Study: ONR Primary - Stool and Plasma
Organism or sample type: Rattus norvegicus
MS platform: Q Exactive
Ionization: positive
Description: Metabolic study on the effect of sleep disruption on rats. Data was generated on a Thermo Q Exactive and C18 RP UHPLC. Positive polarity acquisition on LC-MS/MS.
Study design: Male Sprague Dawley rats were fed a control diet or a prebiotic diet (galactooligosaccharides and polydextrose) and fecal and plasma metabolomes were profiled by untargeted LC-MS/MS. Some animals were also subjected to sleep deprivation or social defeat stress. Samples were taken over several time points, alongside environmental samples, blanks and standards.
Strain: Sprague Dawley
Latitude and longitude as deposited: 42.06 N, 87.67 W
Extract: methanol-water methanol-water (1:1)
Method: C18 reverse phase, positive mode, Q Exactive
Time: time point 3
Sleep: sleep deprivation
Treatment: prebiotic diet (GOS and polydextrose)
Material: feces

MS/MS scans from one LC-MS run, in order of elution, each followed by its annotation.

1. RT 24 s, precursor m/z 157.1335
strong (>30%): 86.084 96.081 [C6H10N+ loss of C2H7NO] 139.123 [C8H15N2+ loss of H2O] 140.107 [C8H14NO+ loss of NH3] 157.133 [C8H17N2O+ (precursor)]
medium (5-30%): 58.066 [C3H8N+ loss of C5H9NO] 70.066 [C4H8N+ loss of C4H9NO] 72.081 [C4H10N+ loss of C4H7NO] 85.077 [C4H9N2+ loss of C4H8O] 86.061 [C4H8NO+ loss of C4H9N] 88.076 [C4H10NO+ loss of C4H7N] 98.060 [C5H8NO+ loss of C3H9N] 98.097 [C6H12N+ loss of C2H5NO] 112.076 [C6H10NO+ loss of C2H7N] 114.092 [C6H12NO+ loss of C2H5N] 122.096 [C8H12N+ loss of H2O + NH3] 124.100 137.107
Identity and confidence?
C8H17N2O+; most likely C8H16N2O as [M+H]+. No structure assigned.

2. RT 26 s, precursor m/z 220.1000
strong (>30%): 126.091 [C7H12NO+ loss of C2H6O2S] 133.032 [C5H9O2S+ loss of C4H9NO] 174.095 [C8H16NOS+ loss of CH2O2] 220.099 [C9H18NO3S+ (precursor)]
medium (5-30%): 56.050 [C3H6N+] 61.011 [C2H5S+] 70.066 [C4H8N+] 72.081 [C4H10N+] 74.061 [C3H8NO+] 84.081 [C5H10N+] 86.097 [C5H12N+] 87.068 88.076 [C4H10NO+] 104.053 [C4H10NS+] 136.076 [C8H10NO+ loss of CH8O2S] 150.058 [C5H12NO2S+ loss of C4H6O]
weak (<5%): 87.027 [C4H7S+] 100.076 [C5H10NO+]
Which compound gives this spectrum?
C9H18NO3S+; most likely C9H17NO3S as [M+H]+. No structure assigned.
Chance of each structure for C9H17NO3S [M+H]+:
  17% CSCCC(NC(C)C(C)=O)C(=O)O (in silico)
  5% 4-methylsulfanyl-2-(2-oxobutylamino)butanoic acid, CCC(=O)CNC(CCSC)C(=O)O
  78% none of these

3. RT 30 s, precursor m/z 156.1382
strong (>30%): 70.066 [C4H8N+ loss of C5H10O] 100.076 [C5H10NO+ loss of C4H8] 156.138 [C9H18NO+ (precursor)]
medium (5-30%): 69.071 [C5H9+ loss of C4H9NO] 72.081 [C4H10N+ loss of C5H8O] 82.066 [C5H8N+ loss of C4H10O] 84.081 [C5H10N+ loss of C4H8O] 85.089 86.084 86.097 [C5H12N+ loss of C4H6O] 88.076 [C4H10NO+ loss of C5H8] 96.081 [C6H10N+ loss of C3H8O] 110.072 114.091 [C6H12NO+ loss of C3H6] 138.128 [C9H16N+ loss of H2O] 139.123 140.107 [C8H14NO+ loss of CH4]
weak (<5%): 137.071
Best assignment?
Ion formula C9H18NO+; adduct and structure open.

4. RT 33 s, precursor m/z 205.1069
strong (>30%): 71.050 [C4H7O+] 99.044 [C5H7O2+] 143.070 [C7H11O3+ loss of C2H6O2]
medium (5-30%): 89.060 [C4H9O2+]
weak (<5%): 56.966 84.081 86.097 100.048 107.071 117.055 [C5H9O3+ loss of C4H8O2] 142.058 158.118 187.097
Which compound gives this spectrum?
Ion formula C9H17O5+; adduct and structure open.

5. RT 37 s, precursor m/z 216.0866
strong (>30%): 116.071 [C5H10NO2+] 124.076 [C7H10NO+ loss of C2H4O4] 152.071 [C8H10NO2+ loss of CH2O2 + H2O] 170.081 [C8H12NO3+ loss of CH2O2] 198.076 [C9H12NO4+ loss of H2O]
medium (5-30%): 70.066 [C4H8N+] 71.050 [C4H7O+] 72.081 [C4H10N+] 84.045 [C4H6NO+] 84.081 [C5H10N+] 86.097 [C5H12N+] 100.040 [C4H6NO2+] 110.060 [C6H8NO+] 126.091 [C7H12NO+ loss of C2H2O4] 128.034 [C5H6NO3+ loss of C4H8O2] 157.026 180.065 [C9H10NO3+ loss of 2 H2O] 216.087 [C9H14NO5+ (precursor)]
Annotation?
C9H14NO5+; most likely C9H13NO5 as [M+H]+. No structure assigned.

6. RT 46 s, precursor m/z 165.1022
strong (>30%): 120.081 [C8H10N+ loss of CH3NO] 165.102 [C9H13N2O+ (precursor)]
medium (5-30%): 91.055 [C7H7+ loss of C2H6N2O] 119.086 123.044 136.099 137.096 141.978 147.080
weak (<5%): 67.055 [C5H7+ loss of C4H6N2O] 95.049 [C6H7O+ loss of C3H6N2] 107.049 [C7H7O+ loss of C2H6N2] 123.080 [C8H11O+ loss of CH2N2] 131.049 137.059 137.108 [C8H13N2+ loss of CO] 139.086 [C7H11N2O+ loss of C2H2] 148.112
What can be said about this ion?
C9H13N2O+; most likely C9H12N2O as [M+H]+. No structure assigned.
Chance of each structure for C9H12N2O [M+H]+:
  21% NC(=O)C(N)Cc1ccccc1
  79% none of these

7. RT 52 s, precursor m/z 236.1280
strong (>30%): 190.122 [C12H16NO+ loss of CH2O2]
medium (5-30%): 119.073 [C8H9N+•] 120.081 [C8H10N+] 166.086 [C9H12NO2+ loss of C4H6O] 172.112 [C12H14N+ loss of CH2O2 + H2O] 236.128 [C13H18NO3+ (precursor)]
weak (<5%): 70.066 [C4H8N+] 87.068 91.055 103.055 131.049 191.125 218.056
Annotation?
C13H18NO3+; most likely C13H17NO3 as [M+H]+. No structure assigned.
Chance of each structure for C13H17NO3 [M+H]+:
  19% CC(=O)C(C)NC(Cc1ccccc1)C(=O)O (in silico)
  81% none of these

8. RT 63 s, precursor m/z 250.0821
strong (>30%): 137.060 [C8H9O2+] 186.066 [C10H8N3O+ loss of CH2O2 + H2O] 232.071 [C11H10N3O3+ loss of H2O] 233.085
medium (5-30%): 93.070 [C7H9+] 109.065 [C7H9O+] 127.076 155.070 [C8H11O3+ loss of C3HN3O] 160.051 [C8H6N3O+ loss of C3H6O3] 173.081 178.060 [C8H8N3O2+ loss of C3H4O2] 204.077 [C10H10N3O2+ loss of CH2O2] 250.083 [C11H12N3O4+ (precursor)]
weak (<5%): 58.999
Identity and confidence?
Ion formula C11H12N3O4+; adduct and structure open.

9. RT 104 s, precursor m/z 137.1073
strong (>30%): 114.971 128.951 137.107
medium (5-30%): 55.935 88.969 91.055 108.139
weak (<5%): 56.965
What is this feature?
No annotation.

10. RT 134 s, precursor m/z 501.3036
strong (>30%): 86.097 [C5H12N+] 130.050 [C5H8NO3+] 147.076 [C5H11N2O3+] 196.144 [C10H18N3O+] 197.129 [C10H17N2O2+] 214.155 [C10H20N3O2+]
medium (5-30%): 83.061 [C4H7N2+] 84.045 [C4H6NO+] 143.082 [C6H11N2O2+] 197.146 214.118 224.139 [C9H16N6O+•] 242.150 [C11H20N3O3+] 260.160 [C11H22N3O4+] 285.981 337.223 338.207 355.234 [C17H31N4O4+]
Annotation?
C22H41N6O7+; most likely C22H40N6O7 as [M+H]+. No structure assigned.
Chance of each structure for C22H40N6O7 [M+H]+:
  11% CC(C)CC(NC(=O)C(N)CCC(N)=O)C(=O)NC(CC(C)C)C(=O)NC(CCC(N)=O)C(=O)O (in silico)
  4% CCC(C)C(NC(=O)C(N)CCC(N)=O)C(=O)NC(CC(C)C)C(=O)NC(CCC(N)=O)C(=O)O (in silico)
  85% none of these

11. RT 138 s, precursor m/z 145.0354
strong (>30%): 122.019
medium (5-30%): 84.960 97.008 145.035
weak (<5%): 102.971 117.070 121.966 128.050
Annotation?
Unassigned.

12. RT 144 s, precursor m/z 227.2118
strong (>30%): 86.097 [C5H12N+] 156.138 [C9H18NO+ loss of C4H9N] 227.212 [C13H27N2O+ (precursor)]
medium (5-30%): 90.977
weak (<5%): 54.980
Best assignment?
Ion formula C13H27N2O+; adduct and structure open.

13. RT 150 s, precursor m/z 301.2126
strong (>30%): 142.123 [C8H16NO+]
medium (5-30%): 70.066 [C4H8N+] 86.097 [C5H12N+] 92.893 159.091 [C10H11N2+] 285.121 301.213 [C15H29N2O4+ (precursor)]
weak (<5%): 72.082 [C4H10N+]
Identity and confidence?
C15H29N2O4+; most likely C15H28N2O4 as [M+H]+. No structure assigned. Likely class: Carboxylic acids and derivatives.

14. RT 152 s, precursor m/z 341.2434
strong (>30%): 100.076 [C5H10NO+] 169.133 [C9H17N2O+]
medium (5-30%): 70.066 [C4H8N+] 72.081 [C4H10N+] 84.081 [C5H10N+] 86.097 [C5H12N+] 341.243 [C18H33N2O4+ (precursor)]
weak (<5%): 55.080 115.904 170.137 189.840 282.006
What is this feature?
Ion formula C18H33N2O4+; adduct and structure open.

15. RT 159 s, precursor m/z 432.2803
strong (>30%): 89.060 [C4H9O2+] 133.086 [C6H13O3+]
medium (5-30%): 64.919 72.082 84.081 86.097 129.103 132.103 177.112 [C8H17O4+] 391.247 415.256 [C18H39O10+ loss of NH3]
Identity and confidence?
Ion formula C18H42NO10+; adduct and structure open.

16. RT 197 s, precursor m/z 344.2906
strong (>30%): 86.097 [C5H12N+] 116.107 [C6H14NO+] 133.134 [C6H17N2O+] 344.290 [C18H38N3O3+ (precursor)]
medium (5-30%): 98.097 [C6H12N+] 115.123 [C6H15N2+] 184.170 [C11H22NO+]
weak (<5%): 81.070 134.138 212.165 231.206 255.072 289.750 326.279
What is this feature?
C18H38N3O3+; most likely C18H37N3O3 as [M+H]+. No structure assigned.

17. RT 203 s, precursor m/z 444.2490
strong (>30%): 301.155 [C17H21N2O3+] 444.248 [C24H34N3O5+ (precursor)]
medium (5-30%): 83.086 [C6H11+] 134.060 [C8H8NO+] 152.071 [C8H10NO2+] 154.086 [C8H12NO2+] 168.102 [C9H14NO2+] 227.119 [C14H15N2O+] 229.133 [C14H17N2O+] 241.134 [C15H17N2O+] 283.145 [C17H19N2O2+] 302.158 426.239 [C24H32N3O4+ loss of H2O]
weak (<5%): 81.070 86.097 [C5H12N+] 126.091 [C7H12NO+] 166.086 [C9H12NO2+] 319.165 [C17H23N2O4+]
Which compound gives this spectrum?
C24H34N3O5+; most likely C24H33N3O5 as [M+H]+. No structure assigned.

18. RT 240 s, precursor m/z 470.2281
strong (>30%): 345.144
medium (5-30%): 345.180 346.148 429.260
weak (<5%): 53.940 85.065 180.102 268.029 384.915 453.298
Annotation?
No annotation.

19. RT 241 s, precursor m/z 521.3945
strong (>30%): 84.081 [C5H10N+] 129.102 [C6H13N2O+] 130.086 [C6H12NO2+] 147.113 [C6H15N2O2+] 485.376 [C30H49N2O3+ loss of 2 H2O] 503.384 [C30H51N2O4+ loss of H2O] 521.399 [C30H53N2O5+ (precursor)]
medium (5-30%): 81.070 [C6H9+] 107.086 [C8H11+] 135.117 [C10H15+] 149.133 [C11H17+] 159.117 [C12H15+] 161.132 [C12H17+] 229.159 [C16H21O+] 321.258 339.267 486.374 503.318
Best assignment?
Putatively Lys-CDCA (C30H52N2O5, [M+H]+): CC(CCC(=O)NC(CCCCN)C(=O)O)C1CCC2C3C(O)CC4CC(O)CCC4(C)C3CCC12C Could also be Lys-HDCA (CC(CCC(=O)NC(CCCCN)C(=O)O)C1CCC2C3CC(O)C4CC(O)CCC4(C)C3CCC12C).

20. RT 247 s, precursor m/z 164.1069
strong (>30%): 113.964 122.097 [C8H12N+ loss of C2H2O] 136.076 [C8H10NO+ loss of C2H4] 164.106 [C10H14NO+ (precursor)]
medium (5-30%): 72.938 79.055 [C6H7+ loss of C4H7NO] 81.070 [C6H9+ loss of C4H5NO] 90.948 91.055 [C7H7+ loss of C3H7NO] 93.070 [C7H9+ loss of C3H5NO] 95.086 [C7H11+ loss of C3H3NO] 105.070 [C8H9+ loss of C2H5NO] 107.086 [C8H11+ loss of C2H3NO] 119.085 [C9H11+ loss of CH3NO] 121.101 [C9H13+ loss of HNCO] 131.974 137.096 [C9H13O+ loss of HCN] 147.116
Annotation?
Ion formula C10H14NO+; adduct and structure open.

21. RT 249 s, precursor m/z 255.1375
strong (>30%): 107.049 [C7H7O+] 161.096 [C11H13O+ loss of C6H6O]
medium (5-30%): 133.065 [C9H9O+] 147.080 [C10H11O+] 255.138 [C17H19O2+ (precursor)]
weak (<5%): 81.070 105.070 109.065 133.101 [C10H13+] 146.073 162.100 223.116 232.122
Best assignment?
Ion formula C17H19O2+; adduct and structure open.

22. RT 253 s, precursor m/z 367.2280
strong (>30%): 145.101 [C11H13+] 157.101 [C12H13+] 323.237 [C23H31O+ loss of CO2] 351.231
medium (5-30%): 81.070 [C6H9+] 95.086 [C7H11+] 107.086 [C8H11+] 119.085 [C9H11+] 159.117 [C12H15+] 195.117 [C15H15+] 197.132 [C15H17+] 199.148 [C15H19+] 209.132 [C16H17+] 223.147 243.138 [C16H19O2+] 305.225 324.240 333.221
What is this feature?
Tentative composition C24H31O3+.

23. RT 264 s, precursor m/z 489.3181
strong (>30%): 489.318 [C27H46NaO6+ (precursor)]
medium (5-30%): 80.948 95.086 [C7H11+] 471.309 [C27H44NaO5+ loss of H2O]
weak (<5%): 55.085 109.102 [C8H13+] 135.081 [C9H11O+] 135.117 [C10H15+] 159.117 [C12H15+] 402.915
Best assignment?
C27H46NaO6+; most likely C27H46O6 as [M+Na]+. No structure assigned.

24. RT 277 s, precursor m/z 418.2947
strong (>30%): 418.295 [C25H40NO4+ (precursor)]
medium (5-30%): 81.070 [C6H9+] 93.070 [C7H9+] 95.086 [C7H11+] 105.070 [C8H9+] 107.086 [C8H11+] 109.101 [C8H13+] 119.086 [C9H11+] 145.101 [C11H13+] 147.117 [C11H15+] 159.117 [C12H15+] 199.149 [C15H19+] 277.180 [C17H25O3+] 383.259 [C25H35O3+ loss of H2O + NH3] 399.326 400.288 401.270 [C25H37O4+ loss of NH3]
weak (<5%): 133.101 [C10H13+]
Identity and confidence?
Ion formula C25H40NO4+; adduct and structure open.

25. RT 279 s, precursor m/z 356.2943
strong (>30%): 81.070 [C6H9+] 93.070 [C7H9+] 95.086 [C7H11+] 105.070 [C8H9+] 107.086 [C8H11+] 109.101 [C8H13+] 119.086 [C9H11+] 121.101 [C9H13+] 133.101 [C10H13+] 135.117 [C10H15+] 145.101 [C11H13+] 147.117 [C11H15+] 159.117 [C12H15+] 161.132 [C12H17+] 175.148 [C13H19+] 185.132 [C14H17+] 213.163 339.268 [C24H35O+ loss of NH3]
Identity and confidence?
C24H38NO+; most likely C24H41NO3 as [M+H-2H2O]+. No structure assigned.
Chance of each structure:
  8% CC(CCC(N)=O)C1CCC2C3CC(O)C4CC(O)CCC4(C)C3CCC12C as [M+H-2H2O]+ (in silico)
  4% CC(CCC(N)=O)C1CCC2C3C(O)CC4CC(O)CCC4(C)C3CCC12C as [M+H-2H2O]+
  3% CC(CCC(N)=O)C1CCC2C3CC=C4CC(O)CCC4(C)C3CCC12C as [M+H-H2O]+
  85% none of these

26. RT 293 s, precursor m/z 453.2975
strong (>30%): 453.298 [C27H42NaO4+ (precursor)]
medium (5-30%): 411.250 [C24H36NaO4+ loss of C3H6] 412.253
weak (<5%): 77.962 81.070 [C6H9+] 107.086 [C8H11+] 109.101 [C8H13+] 121.100 123.116 [C9H15+] 133.101 [C10H13+] 149.096 [C10H13O+] 185.132 [C14H17+] 189.127 [C13H17O+] 328.383 345.354
Which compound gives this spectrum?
Ion formula C27H42NaO4+; adduct and structure open. This ion alone may not settle the call.

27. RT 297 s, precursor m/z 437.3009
strong (>30%): 204.174 [C14H22N+] 267.206 [C15H27N2O2+] 276.196 [C17H26NO2+] 437.300 [C24H41N2O5+ (precursor)]
medium (5-30%): 81.070 [C6H9+] 83.086 [C6H11+] 84.081 [C5H10N+] 85.065 [C5H9O+] 95.086 [C7H11+] 97.102 [C7H13+] 107.086 [C8H11+] 109.102 [C8H13+] 125.096 [C8H13O+] 138.127 [C9H16N+] 173.133 [C13H17+] 205.177 339.228 [C18H31N2O4+ loss of C6H10O] 419.292 [C24H39N2O4+ loss of H2O]
Identity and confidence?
Tentative composition C24H41N2O5+.

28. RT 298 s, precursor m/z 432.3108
strong (>30%): 414.300 [C26H40NO3+ loss of H2O] 432.317
medium (5-30%): 81.070 [C6H9+] 95.086 [C7H11+] 107.086 [C8H11+] 109.065 [C7H9O+] 109.102 [C8H13+] 121.101 [C9H13+] 124.076 [C7H10NO+] 159.117 [C12H15+] 166.122 [C10H16NO+] 343.251 397.274 [C26H37O3+ loss of H2O + NH3] 413.305 415.305
weak (<5%): 70.066 [C4H8N+] 147.117 [C11H15+] 396.289 [C26H38NO2+ loss of 2 H2O]
Best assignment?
Ion formula C26H42NO4+; adduct and structure open.

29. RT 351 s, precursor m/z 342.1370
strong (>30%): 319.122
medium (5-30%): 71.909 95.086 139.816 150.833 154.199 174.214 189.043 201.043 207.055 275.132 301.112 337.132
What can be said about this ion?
No annotation.

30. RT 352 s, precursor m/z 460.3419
strong (>30%): 460.342 [C28H46NO4+ (precursor)]
medium (5-30%): 442.333 [C28H44NO3+ loss of H2O]
weak (<5%): 70.066 [C4H8N+] 81.070 [C6H9+] 95.086 [C7H11+] 107.085 [C8H11+] 109.065 [C7H9O+] 109.101 [C8H13+] 119.086 [C9H11+] 121.101 [C9H13+] 123.117 [C9H15+] 135.116 [C10H15+] 145.101 [C11H13+] 159.117 [C12H15+] 161.133 [C12H17+] 425.305 [C28H41O3+ loss of H2O + NH3] 441.323 [C28H43NO3+•] 443.321
Annotation?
Ion formula C28H46NO4+; adduct and structure open.
Chance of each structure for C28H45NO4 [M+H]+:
  36% CC(CCC(=O)OCC(C)(C)N)C1CCC2C3CC(=O)C4CC(=O)CCC4(C)C3CCC12C
  9% CC(CCC(=O)OCC(C)(C)N)C1CCC2C3C(=O)CC4CC(=O)CCC4(C)C3CCC12C (in silico)
  55% none of these

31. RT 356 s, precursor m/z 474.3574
strong (>30%): 456.347 [C29H46NO3+ loss of H2O] 474.358 [C29H48NO4+ (precursor)]
medium (5-30%): 138.091 [C8H12NO+] 180.139 [C11H18NO+] 371.281 439.319 457.349
weak (<5%): 84.081 105.070 107.086 109.101 121.101 123.080 [C8H11O+] 133.101 137.096 [C9H13O+] 159.118 166.121 355.263
Annotation?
Ion formula C29H48NO4+; adduct and structure open.

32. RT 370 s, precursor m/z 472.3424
strong (>30%): 472.343 [C29H46NO4+ (precursor)]
medium (5-30%): 84.081 [C5H10N+] 109.102 [C8H13+] 454.332 [C29H44NO3+ loss of H2O]
weak (<5%): 64.978 69.071 [C5H9+] 81.071 [C6H9+] 94.866 95.086 [C7H11+] 107.086 [C8H11+] 455.333
Best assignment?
Tentative composition C29H46NO4+.
